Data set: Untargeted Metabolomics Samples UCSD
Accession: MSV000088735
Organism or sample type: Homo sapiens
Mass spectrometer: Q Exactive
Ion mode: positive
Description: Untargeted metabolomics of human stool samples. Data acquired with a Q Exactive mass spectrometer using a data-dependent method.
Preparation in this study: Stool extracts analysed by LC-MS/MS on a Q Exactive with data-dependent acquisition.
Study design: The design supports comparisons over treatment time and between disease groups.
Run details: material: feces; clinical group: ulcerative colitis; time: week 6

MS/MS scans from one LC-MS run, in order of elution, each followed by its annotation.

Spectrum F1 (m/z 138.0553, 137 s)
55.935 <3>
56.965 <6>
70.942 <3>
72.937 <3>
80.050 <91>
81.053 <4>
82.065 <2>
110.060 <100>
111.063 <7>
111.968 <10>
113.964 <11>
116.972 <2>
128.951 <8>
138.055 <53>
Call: The ion is C7H8NO2+. Confidence 0.94.
Assigned peaks: 80.050 = C5H6N+ (C2H2O2 lost); 110.060 = C6H8NO+ (CO lost); 138.055 = C7H8NO2+ (precursor)

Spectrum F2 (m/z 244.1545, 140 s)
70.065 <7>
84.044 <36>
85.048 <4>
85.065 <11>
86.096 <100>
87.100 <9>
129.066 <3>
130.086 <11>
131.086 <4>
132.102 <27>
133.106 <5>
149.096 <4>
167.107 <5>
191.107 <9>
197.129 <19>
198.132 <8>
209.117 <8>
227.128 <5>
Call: The ion is C12H22NO4+. Confidence 1.00.
Assigned peaks: 70.065 = C4H8N+; 84.044 = C4H6NO+; 85.065 = C5H9O+; 86.096 = C5H12N+; 130.086 = C6H12NO2+; 131.086 = C10H11+; 132.102 = C6H14NO2+; 167.107 = C10H15O2+ (C2H7NO2 lost); 191.107 = C12H15O2+ (2 H2O + NH3 lost); 209.117 = C12H17O3+ (H2O + NH3 lost); 227.128 = C12H19O4+ (NH3 lost)

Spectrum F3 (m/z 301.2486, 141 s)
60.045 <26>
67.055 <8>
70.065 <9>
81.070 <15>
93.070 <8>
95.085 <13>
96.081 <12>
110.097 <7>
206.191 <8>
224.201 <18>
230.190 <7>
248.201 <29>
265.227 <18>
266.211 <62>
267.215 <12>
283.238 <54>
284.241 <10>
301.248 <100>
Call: Best ion formula, uncertain: C16H33N2O3+. Confidence 0.86.
Assigned peaks: 60.045 = C2H6NO+; 67.055 = C5H7+; 70.065 = C4H8N+; 81.070 = C6H9+; 93.070 = C7H9+; 95.085 = C7H11+; 96.081 = C6H10N+; 110.097 = C7H12N+; 206.191 = C14H24N+ (C2H9NO3 lost); 224.201 = C14H26NO+ (C2H7NO2 lost); 230.190 = C16H24N+ (H9NO3 lost); 248.201 = C16H26NO+ (2 H2O + NH3 lost); 265.227 = C16H29N2O+ (2 H2O lost); 266.211 = C16H28NO2+ (H2O + NH3 lost); 283.238 = C16H31N2O2+ (H2O lost); 301.248 = C16H33N2O3+ (precursor)

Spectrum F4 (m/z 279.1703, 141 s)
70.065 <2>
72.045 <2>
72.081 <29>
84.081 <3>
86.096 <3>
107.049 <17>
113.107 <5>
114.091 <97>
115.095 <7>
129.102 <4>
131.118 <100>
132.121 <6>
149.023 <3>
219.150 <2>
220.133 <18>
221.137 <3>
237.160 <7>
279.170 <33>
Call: Likely formula C15H22N2O3 ([M+H]+, ion C15H23N2O3+). Likely class: Phenols. Confidence 0.97.
Assigned peaks: 72.081 = C4H10N+; 107.049 = C7H7O+; 113.107 = C6H13N2+; 114.091 = C6H12NO+; 131.118 = C6H15N2O+; 220.133 = C13H18NO2+ (C2H5NO lost); 237.160 = C13H21N2O2+ (C2H2O lost); 279.170 = C15H23N2O3+ (precursor)
Ranked candidates for C15H22N2O3 [M+H]+: CC(=O)NCCCCNC(=O)CCc1ccccc1O (in silico): 0.13; CC(=O)NCCCCNC(=O)CCc1ccc(O)cc1 (in silico): 0.03; something else: 0.84

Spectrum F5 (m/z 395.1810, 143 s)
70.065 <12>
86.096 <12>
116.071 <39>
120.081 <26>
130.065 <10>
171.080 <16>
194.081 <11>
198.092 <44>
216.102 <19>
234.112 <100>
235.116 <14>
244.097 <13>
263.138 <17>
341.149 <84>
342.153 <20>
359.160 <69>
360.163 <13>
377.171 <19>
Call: Likely formula C19H26N2O7 ([M+H]+, ion C19H27N2O7+). Confidence 0.96.
Assigned peaks: 70.065 = C4H8N+; 86.096 = C5H12N+; 116.071 = C5H10NO2+; 120.081 = C8H10N+; 130.065 = C9H8N+; 171.080 = C12H11O+; 194.081 = C10H12NO3+; 198.092 = C13H12NO+; 216.102 = C13H14NO2+; 234.112 = C13H16NO3+; 244.097 = C14H14NO3+; 263.138 = C14H19N2O3+; 341.149 = C19H21N2O4+ (3 H2O lost); 359.160 = C19H23N2O5+ (2 H2O lost); 377.171 = C19H25N2O6+ (H2O lost)

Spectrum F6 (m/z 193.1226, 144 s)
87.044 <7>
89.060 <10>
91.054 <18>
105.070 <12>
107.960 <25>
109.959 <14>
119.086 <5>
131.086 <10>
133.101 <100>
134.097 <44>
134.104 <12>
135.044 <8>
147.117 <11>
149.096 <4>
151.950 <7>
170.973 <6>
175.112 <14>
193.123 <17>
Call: The ion is C12H17O2+. Confidence 0.99.
Assigned peaks: 87.044 = C4H7O2+; 91.054 = C7H7+; 105.070 = C8H9+ (C4H8O2 lost); 119.086 = C9H11+ (C3H6O2 lost); 131.086 = C10H11+ (C2H6O2 lost); 133.101 = C10H13+ (C2H4O2 lost); 135.044 = C8H7O2+ (C4H10 lost); 147.117 = C11H15+ (CH2O2 lost); 149.096 = C10H13O+ (C2H4O lost); 175.112 = C12H15O+ (H2O lost); 193.123 = C12H17O2+ (precursor)

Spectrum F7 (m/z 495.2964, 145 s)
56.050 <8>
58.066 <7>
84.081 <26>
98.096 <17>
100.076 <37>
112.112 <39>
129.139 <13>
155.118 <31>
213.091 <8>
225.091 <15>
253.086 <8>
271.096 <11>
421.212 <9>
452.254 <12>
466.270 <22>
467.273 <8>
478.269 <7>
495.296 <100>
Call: Likely formula C28H38N4O4 ([M+H]+, ion C28H39N4O4+). Confidence 0.95.
Assigned peaks: 56.050 = C3H6N+; 58.066 = C3H8N+; 84.081 = C5H10N+; 98.096 = C6H12N+; 100.076 = C5H10NO+; 112.112 = C7H14N+; 129.139 = C7H17N2+; 155.118 = C8H15N2O+; 213.091 = C14H13O2+; 225.091 = C15H13O2+; 253.086 = C16H13O3+; 271.096 = C16H15O4+; 421.212 = C25H29N2O4+ (C3H10N2 lost); 452.254 = C26H34N3O4+ (C2H5N lost); 466.270 = C27H36N3O4+ (CH3N lost); 478.269 = C28H36N3O4+ (NH3 lost); 495.296 = C28H39N4O4+ (precursor)
Ranked candidates for C28H38N4O4 [M+H]+: O=C1CC2NCCCNCCCCN(CCCN1)C(=O)CCc1ccc(O)c(c1)Oc1ccc2cc1 (in silico): 0.17; O=C1CC2NCCCNCCCCN(CCCN1)C(=O)C(Cc1ccc(O)cc1)c1cc2ccc1O (in silico): 0.03; something else: 0.80

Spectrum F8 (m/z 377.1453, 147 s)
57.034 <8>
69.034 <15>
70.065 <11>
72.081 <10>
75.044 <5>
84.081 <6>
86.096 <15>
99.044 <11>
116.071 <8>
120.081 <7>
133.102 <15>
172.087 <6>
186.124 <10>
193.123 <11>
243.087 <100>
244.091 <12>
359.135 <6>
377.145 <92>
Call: Formula C17H20N4O6, ion [M+H]+. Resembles Riboflavin (OC(CO)C(O)C(O)Cn1c2nc(=O)nc(O)c-2nc2cc(C)c(C)cc21) but not peak for peak; possibly an isomer.
Assigned peaks: 57.034 = C3H5O+; 69.034 = C4H5O+; 75.044 = C3H7O2+; 99.044 = C5H7O2+; 172.087 = C10H10N3+; 359.135 = C17H19N4O5+ (H2O lost); 377.145 = C17H21N4O6+ (precursor)

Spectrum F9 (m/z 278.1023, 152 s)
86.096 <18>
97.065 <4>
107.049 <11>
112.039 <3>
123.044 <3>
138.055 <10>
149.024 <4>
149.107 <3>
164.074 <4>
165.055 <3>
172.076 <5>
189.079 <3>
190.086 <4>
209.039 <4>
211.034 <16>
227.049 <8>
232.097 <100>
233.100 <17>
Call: Likely formula C14H15NO5 ([M+H]+, ion C14H16NO5+). Confidence 0.74.
Assigned peaks: 97.065 = C6H9O+; 107.049 = C7H7O+; 138.055 = C7H8NO2+; 172.076 = C11H10NO+; 232.097 = C13H14NO3+ (CH2O2 lost)

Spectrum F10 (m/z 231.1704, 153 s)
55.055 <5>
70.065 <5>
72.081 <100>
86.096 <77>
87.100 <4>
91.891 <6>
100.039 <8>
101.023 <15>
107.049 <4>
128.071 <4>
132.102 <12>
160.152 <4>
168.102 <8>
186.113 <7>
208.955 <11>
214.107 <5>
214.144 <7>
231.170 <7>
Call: Tentative: ValylIsoleucine (C11H22N2O3, [M+H]+), CCC(C)C(NC(=O)C(N)C(C)C)C(=O)O, or a close isomer.
Assigned peaks: 55.055 = C4H7+; 70.065 = C4H8N+; 72.081 = C4H10N+; 86.096 = C5H12N+; 132.102 = C6H14NO2+ (C5H9NO lost); 231.170 = C11H23N2O3+ (precursor)

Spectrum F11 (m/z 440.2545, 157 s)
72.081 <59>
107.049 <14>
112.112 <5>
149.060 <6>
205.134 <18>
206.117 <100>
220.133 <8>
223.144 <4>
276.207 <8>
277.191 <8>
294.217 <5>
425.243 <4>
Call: Likely formula C25H33N3O4 ([M+H]+, ion C25H34N3O4+). Confidence 0.95.
Assigned peaks: 72.081 = C4H10N+; 107.049 = C7H7O+; 112.112 = C7H14N+; 149.060 = C9H9O2+; 205.134 = C12H17N2O+; 206.117 = C12H16NO2+; 220.133 = C13H18NO2+; 276.207 = C16H26N3O+; 277.191 = C16H25N2O2+; 294.217 = C16H28N3O2+
Ranked candidates for C25H33N3O4 [M+H]+: O=C(C=Cc1ccc(O)cc1)NCCCCNCCCNC(=O)CCc1ccc(O)cc1 (in silico): 0.16; something else: 0.84

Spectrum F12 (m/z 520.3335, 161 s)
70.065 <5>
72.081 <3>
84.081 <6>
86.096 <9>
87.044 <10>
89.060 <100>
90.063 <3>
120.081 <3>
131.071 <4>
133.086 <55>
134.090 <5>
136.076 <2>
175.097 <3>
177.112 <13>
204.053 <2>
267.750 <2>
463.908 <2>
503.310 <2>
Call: The ion is C22H50NO12+. Confidence 0.98.
Assigned peaks: 87.044 = C4H7O2+; 89.060 = C4H9O2+; 131.071 = C6H11O3+; 133.086 = C6H13O3+; 177.112 = C8H17O4+

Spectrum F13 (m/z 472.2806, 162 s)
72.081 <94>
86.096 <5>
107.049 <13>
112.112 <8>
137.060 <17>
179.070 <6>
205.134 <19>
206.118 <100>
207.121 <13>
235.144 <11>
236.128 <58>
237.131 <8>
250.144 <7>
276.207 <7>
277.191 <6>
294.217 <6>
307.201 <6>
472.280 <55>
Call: Likely formula C26H37N3O5 ([M+H]+, ion C26H38N3O5+). Confidence 0.94.
Assigned peaks: 72.081 = C4H10N+; 86.096 = C5H12N+; 107.049 = C7H7O+; 112.112 = C7H14N+; 137.060 = C8H9O2+; 179.070 = C10H11O3+; 205.134 = C12H17N2O+; 206.118 = C12H16NO2+; 235.144 = C13H19N2O2+; 236.128 = C13H18NO3+; 250.144 = C14H20NO3+; 276.207 = C16H26N3O+; 277.191 = C16H25N2O2+; 294.217 = C16H28N3O2+; 307.201 = C17H27N2O3+; 472.280 = C26H38N3O5+ (precursor)
Ranked candidates for C26H37N3O5 [M+H]+: COc1cc(CCC(=O)NCCCN(CCCCN)C(=O)CCc2ccc(O)cc2)ccc1O (in silico): 0.12; COc1cc(CCC(=O)N(CCCCN)CCCNC(=O)CCc2ccc(O)cc2)ccc1O (in silico): 0.05; something else: 0.83

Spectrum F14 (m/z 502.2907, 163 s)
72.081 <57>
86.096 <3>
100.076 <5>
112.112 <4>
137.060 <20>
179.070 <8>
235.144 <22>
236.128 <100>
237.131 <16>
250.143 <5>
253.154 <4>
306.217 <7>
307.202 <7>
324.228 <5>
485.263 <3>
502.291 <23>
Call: Likely formula C27H39N3O6 ([M+H]+, ion C27H40N3O6+). Confidence 0.97.
Assigned peaks: 72.081 = C4H10N+; 100.076 = C5H10NO+; 112.112 = C7H14N+; 137.060 = C8H9O2+; 179.070 = C10H11O3+; 235.144 = C13H19N2O2+; 236.128 = C13H18NO3+; 250.143 = C14H20NO3+; 306.217 = C17H28N3O2+; 307.202 = C17H27N2O3+; 324.228 = C17H30N3O3+; 502.291 = C27H40N3O6+ (precursor)
Ranked candidates for C27H39N3O6 [M+H]+: COc1cc(CCC(=O)NCCCCNCCCNC(=O)CCc2ccc(O)c(OC)c2)ccc1O (in silico): 0.16; COc1ccc(CCC(=O)NCCCCNCCCNC(=O)CCc2ccc(OC)c(O)c2)cc1O (in silico): 0.03; something else: 0.81

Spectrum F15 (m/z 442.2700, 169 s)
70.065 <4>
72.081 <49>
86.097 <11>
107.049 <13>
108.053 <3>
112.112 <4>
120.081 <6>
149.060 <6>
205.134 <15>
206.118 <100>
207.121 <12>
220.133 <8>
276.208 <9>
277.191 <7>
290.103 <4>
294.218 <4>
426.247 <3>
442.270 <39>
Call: Likely formula C25H35N3O4 ([M+H]+, ion C25H36N3O4+). Likely class: Phenols. Confidence 0.94.
Assigned peaks: 72.081 = C4H10N+; 86.097 = C5H12N+; 107.049 = C7H7O+; 120.081 = C8H10N+; 149.060 = C9H9O2+; 205.134 = C12H17N2O+; 206.118 = C12H16NO2+; 220.133 = C13H18NO2+; 276.208 = C16H26N3O+; 277.191 = C16H25N2O2+; 294.218 = C16H28N3O2+; 442.270 = C25H36N3O4+ (precursor)
Ranked candidates for C25H35N3O4 [M+H]+: NCCCCN(CCCNC(=O)CCc1ccc(O)cc1)C(=O)CCc1ccc(O)cc1 (in silico): 0.17; O=C(CCc1ccc(O)cc1)NCCCCNCCCNC(=O)CCc1ccc(O)cc1 (in silico): 0.03; something else: 0.80

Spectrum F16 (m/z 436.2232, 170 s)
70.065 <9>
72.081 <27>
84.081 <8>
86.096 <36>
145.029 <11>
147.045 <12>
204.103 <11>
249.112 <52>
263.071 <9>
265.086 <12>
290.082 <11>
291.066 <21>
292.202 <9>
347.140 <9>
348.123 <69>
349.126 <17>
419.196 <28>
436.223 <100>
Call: Likely formula C25H29N3O4 ([M+H]+, ion C25H30N3O4+). Confidence 0.85.
Assigned peaks: 70.065 = C4H8N+; 72.081 = C4H10N+; 84.081 = C5H10N+; 86.096 = C5H12N+; 145.029 = C9H5O2+; 147.045 = C9H7O2+; 204.103 = C12H14NO2+; 249.112 = C14H17O4+; 263.071 = C17H11O3+; 265.086 = C17H13O3+; 290.082 = C18H12NO3+; 291.066 = C18H11O4+; 347.140 = C21H19N2O3+ (C4H11NO lost); 348.123 = C21H18NO4+ (C4H12N2 lost); 419.196 = C25H27N2O4+ (NH3 lost); 436.223 = C25H30N3O4+ (precursor)
Ranked candidates for C25H29N3O4 [M+H]+: Cadabicine, O=C1C=Cc2ccc(O)c(c2)Oc2ccc(cc2)C=CC(=O)NCCCNCCCCN1: 0.22; O=C1C=Cc2ccc(cc2)Oc2cc(ccc2O)C=CC(=O)NCCCNCCCCN1 (in silico): 0.06; something else: 0.72

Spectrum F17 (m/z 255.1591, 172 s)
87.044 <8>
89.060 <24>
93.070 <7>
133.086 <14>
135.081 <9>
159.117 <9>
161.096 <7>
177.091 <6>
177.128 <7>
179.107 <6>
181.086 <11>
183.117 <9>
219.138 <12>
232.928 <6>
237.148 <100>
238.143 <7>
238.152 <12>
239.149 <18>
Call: Likely formula C14H22O4 ([M+H]+, ion C14H23O4+). Confidence 0.97.
Assigned peaks: 87.044 = C4H7O2+; 93.070 = C7H9+; 135.081 = C9H11O+; 159.117 = C12H15+ (C2H8O4 lost); 161.096 = C11H13O+ (C3H10O3 lost); 177.091 = C11H13O2+ (C3H10O2 lost); 177.128 = C12H17O+ (C2H6O3 lost); 179.107 = C11H15O2+ (C3H8O2 lost); 181.086 = C10H13O3+ (C4H10O lost); 183.117 = C14H15+ (H8O4 lost); 219.138 = C14H19O2+ (2 H2O lost); 237.148 = C14H21O3+ (H2O lost)

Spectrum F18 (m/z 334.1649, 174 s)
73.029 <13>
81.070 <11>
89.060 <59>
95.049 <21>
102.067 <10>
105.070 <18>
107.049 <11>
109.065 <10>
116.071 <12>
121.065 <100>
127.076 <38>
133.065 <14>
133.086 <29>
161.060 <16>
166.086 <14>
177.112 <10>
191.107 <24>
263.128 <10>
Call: Likely formula C18H23NO5 ([M+H]+, ion C18H24NO5+). Confidence 0.92.
Assigned peaks: 73.029 = C3H5O2+; 81.070 = C6H9+; 95.049 = C6H7O+; 105.070 = C8H9+; 107.049 = C7H7O+; 109.065 = C7H9O+; 116.071 = C5H10NO2+; 121.065 = C8H9O+; 127.076 = C7H11O2+; 133.065 = C9H9O+; 161.060 = C10H9O2+; 166.086 = C9H12NO2+; 191.107 = C12H15O2+; 263.128 = C15H19O4+ (C3H5NO lost)

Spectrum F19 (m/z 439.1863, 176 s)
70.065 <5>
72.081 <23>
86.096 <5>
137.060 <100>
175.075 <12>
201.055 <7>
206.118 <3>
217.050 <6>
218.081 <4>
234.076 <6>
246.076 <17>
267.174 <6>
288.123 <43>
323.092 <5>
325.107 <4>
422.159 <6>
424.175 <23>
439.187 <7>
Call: Likely formula C24H26N2O6 ([M+H]+, ion C24H27N2O6+). Confidence 0.80.
Assigned peaks: 70.065 = C4H8N+; 72.081 = C4H10N+; 86.096 = C5H12N+; 137.060 = C8H9O2+; 175.075 = C11H11O2+; 201.055 = C12H9O3+; 217.050 = C12H9O4+; 218.081 = C12H12NO3+; 234.076 = C12H12NO4+; 246.076 = C13H12NO4+; 267.174 = C19H23O+; 288.123 = C16H18NO4+; 323.092 = C19H15O5+; 325.107 = C19H17O5+; 422.159 = C24H24NO6+ (NH3 lost); 439.187 = C24H27N2O6+ (precursor)

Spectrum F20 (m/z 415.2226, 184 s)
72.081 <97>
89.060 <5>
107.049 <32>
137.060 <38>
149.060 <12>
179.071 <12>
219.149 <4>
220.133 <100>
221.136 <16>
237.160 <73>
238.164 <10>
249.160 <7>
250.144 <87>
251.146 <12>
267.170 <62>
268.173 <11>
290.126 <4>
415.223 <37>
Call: Likely formula C23H30N2O5 ([M+H]+, ion C23H31N2O5+). Confidence 1.00.
Assigned peaks: 72.081 = C4H10N+; 107.049 = C7H7O+; 137.060 = C8H9O2+; 149.060 = C9H9O2+; 179.071 = C10H11O3+; 219.149 = C13H19N2O+; 220.133 = C13H18NO2+; 237.160 = C13H21N2O2+; 249.160 = C14H21N2O2+; 250.144 = C14H20NO3+; 267.170 = C14H23N2O3+; 415.223 = C23H31N2O5+ (precursor)
Ranked candidates for C23H30N2O5 [M+H]+: COc1cc(CCC(=O)NCCCCNC(=O)CCc2ccc(O)cc2)ccc1O (in silico): 0.21; something else: 0.79

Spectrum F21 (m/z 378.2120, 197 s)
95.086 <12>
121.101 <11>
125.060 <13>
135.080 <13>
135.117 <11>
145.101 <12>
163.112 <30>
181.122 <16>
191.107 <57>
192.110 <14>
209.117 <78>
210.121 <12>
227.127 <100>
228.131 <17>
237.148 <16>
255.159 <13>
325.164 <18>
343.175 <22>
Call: Likely formula C17H28O8 ([M+NH4]+, ion C17H32NO8+). Confidence 0.94.
Assigned peaks: 95.086 = C7H11+; 121.101 = C9H13+; 125.060 = C7H9O2+; 135.080 = C9H11O+; 135.117 = C10H15+; 145.101 = C11H13+; 163.112 = C11H15O+; 181.122 = C11H17O2+; 191.107 = C12H15O2+; 227.127 = C12H19O4+; 237.148 = C14H21O3+; 255.159 = C14H23O4+; 325.164 = C17H25O6+ (2 H2O + NH3 lost); 343.175 = C17H27O7+ (H2O + NH3 lost)

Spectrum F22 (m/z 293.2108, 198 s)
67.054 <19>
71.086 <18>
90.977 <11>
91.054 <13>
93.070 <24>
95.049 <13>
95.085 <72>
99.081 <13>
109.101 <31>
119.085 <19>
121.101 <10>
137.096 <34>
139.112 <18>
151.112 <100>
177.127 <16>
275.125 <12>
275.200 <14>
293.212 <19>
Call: The ion is C18H29O3+. Confidence 1.00.
Assigned peaks: 67.054 = C5H7+; 71.086 = C5H11+; 91.054 = C7H7+; 93.070 = C7H9+; 95.049 = C6H7O+; 95.085 = C7H11+; 99.081 = C6H11O+; 109.101 = C8H13+; 119.085 = C9H11+; 121.101 = C9H13+; 137.096 = C9H13O+; 139.112 = C9H15O+; 151.112 = C10H15O+; 177.127 = C12H17O+; 275.200 = C18H27O2+ (H2O lost); 293.212 = C18H29O3+ (precursor)

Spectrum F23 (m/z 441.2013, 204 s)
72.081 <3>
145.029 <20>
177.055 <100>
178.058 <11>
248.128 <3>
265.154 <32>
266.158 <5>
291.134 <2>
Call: Putatively Diferuloyl putrescine (C24H28N2O6, [M+H]+): COc1cc(C=CC(=O)NCCCCNC(=O)C=Cc2ccc(O)c(OC)c2)ccc1O.
Assigned peaks: 145.029 = C9H5O2+; 177.055 = C10H9O3+ feruloyl acylium; 248.128 = C14H18NO3+; 265.154 = C14H21N2O3+; 291.134 = C15H19N2O4+

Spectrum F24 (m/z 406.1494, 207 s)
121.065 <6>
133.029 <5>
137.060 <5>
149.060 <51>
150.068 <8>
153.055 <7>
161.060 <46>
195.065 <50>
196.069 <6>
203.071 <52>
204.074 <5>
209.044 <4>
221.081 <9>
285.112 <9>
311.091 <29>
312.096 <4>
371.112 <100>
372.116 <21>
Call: Likely formula C20H20O8 ([M+NH4]+, ion C20H24NO8+). Confidence 0.98.
Assigned peaks: 121.065 = C8H9O+; 133.029 = C8H5O2+; 137.060 = C8H9O2+; 149.060 = C9H9O2+; 153.055 = C8H9O3+; 161.060 = C10H9O2+; 195.065 = C10H11O4+; 203.071 = C12H11O3+; 209.044 = C10H9O5+; 221.081 = C12H13O4+; 285.112 = C17H17O4+; 311.091 = C18H15O5+ (C2H9NO3 lost); 371.112 = C20H19O7+ (H2O + NH3 lost)

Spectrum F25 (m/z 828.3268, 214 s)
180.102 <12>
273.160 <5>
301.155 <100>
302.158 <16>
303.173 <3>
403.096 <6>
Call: Not annotated.

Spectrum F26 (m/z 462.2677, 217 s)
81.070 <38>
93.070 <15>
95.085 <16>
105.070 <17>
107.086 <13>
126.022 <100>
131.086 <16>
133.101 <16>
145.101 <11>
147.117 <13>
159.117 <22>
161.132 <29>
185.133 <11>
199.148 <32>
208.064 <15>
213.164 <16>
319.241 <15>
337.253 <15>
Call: Level 3: related to the [M+H-2H2O]+ ion of (((7a,12b)-7,12-dihydroxy-24-oxocholan-24-yl)amino)ethanesulfonic acid, CC(CCC(=O)NCCS(=O)(=O)O)C1CCC2C3C(O)CC4CCCCC4(C)C3CC(O)C12C, with -H2 (-2.0157 Da). That gives C26H40NO4S+. Treat the relationship as a lead only.
Assigned peaks: 81.070 = C6H9+; 93.070 = C7H9+; 95.085 = C7H11+; 105.070 = C8H9+; 107.086 = C8H11+; 126.022 = C2H8NO3S+; 131.086 = C10H11+; 133.101 = C10H13+; 145.101 = C11H13+; 147.117 = C11H15+; 159.117 = C12H15+; 161.132 = C12H17+; 185.133 = C14H17+; 199.148 = C15H19+; 208.064 = C7H14NO4S+; 213.164 = C16H21+; 319.241 = C24H31+; 337.253 = C24H33O+

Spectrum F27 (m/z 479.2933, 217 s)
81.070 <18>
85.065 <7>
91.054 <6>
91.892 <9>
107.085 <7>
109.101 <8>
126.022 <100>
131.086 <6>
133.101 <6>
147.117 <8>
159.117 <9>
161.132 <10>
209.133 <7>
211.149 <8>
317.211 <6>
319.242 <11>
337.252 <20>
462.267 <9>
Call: Formula only (level 4): ion C26H43N2O4S+; adduct uncertain.
Assigned peaks: 81.070 = C6H9+; 85.065 = C5H9O+; 91.054 = C7H7+; 107.085 = C8H11+; 109.101 = C8H13+; 126.022 = C2H8NO3S+; 131.086 = C10H11+; 133.101 = C10H13+; 147.117 = C11H15+; 159.117 = C12H15+; 161.132 = C12H17+; 211.149 = C16H19+; 317.211 = C20H29O3+; 462.267 = C26H40NO4S+ (NH3 lost)

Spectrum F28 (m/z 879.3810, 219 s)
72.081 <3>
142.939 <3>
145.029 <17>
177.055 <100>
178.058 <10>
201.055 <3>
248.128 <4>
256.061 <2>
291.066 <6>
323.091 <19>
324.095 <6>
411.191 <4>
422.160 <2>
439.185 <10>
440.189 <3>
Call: Not annotated.

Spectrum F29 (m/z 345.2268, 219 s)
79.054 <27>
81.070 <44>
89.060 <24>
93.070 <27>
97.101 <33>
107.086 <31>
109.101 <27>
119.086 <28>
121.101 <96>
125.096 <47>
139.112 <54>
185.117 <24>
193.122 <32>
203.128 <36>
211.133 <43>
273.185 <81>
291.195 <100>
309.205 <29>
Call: Likely formula C18H32O6 ([M+H]+, ion C18H33O6+). Confidence 0.98.
Assigned peaks: 79.054 = C6H7+; 81.070 = C6H9+; 89.060 = C4H9O2+; 93.070 = C7H9+; 97.101 = C7H13+; 107.086 = C8H11+; 109.101 = C8H13+; 119.086 = C9H11+; 121.101 = C9H13+; 125.096 = C8H13O+; 139.112 = C9H15O+; 185.117 = C10H17O3+; 203.128 = C10H19O4+; 211.133 = C12H19O3+; 273.185 = C18H25O2+ (H8O4 lost); 291.195 = C18H27O3+ (3 H2O lost); 309.205 = C18H29O4+ (2 H2O lost)
Ranked candidates for C18H32O6 [M+H]+: delta14-9-PhytoF, CCC(O)C=CC(O)C1CC(O)C(CCCCCCCC(=O)O)O1: 0.13; FA 18:2+4O, CCC(O)C1CC(O)C(C=CC(O)CCCCCCCC(=O)O)O1: 0.08; delta10-13-PhytoF, CCC1OC(C(O)C=CC(O)CCCCCCCC(=O)O)CC1O: 0.06; delta14-10-PhytoF, CCC(O)C=CC1OC(C(O)CCCCCCCC(=O)O)CC1O: 0.04; something else: 0.69
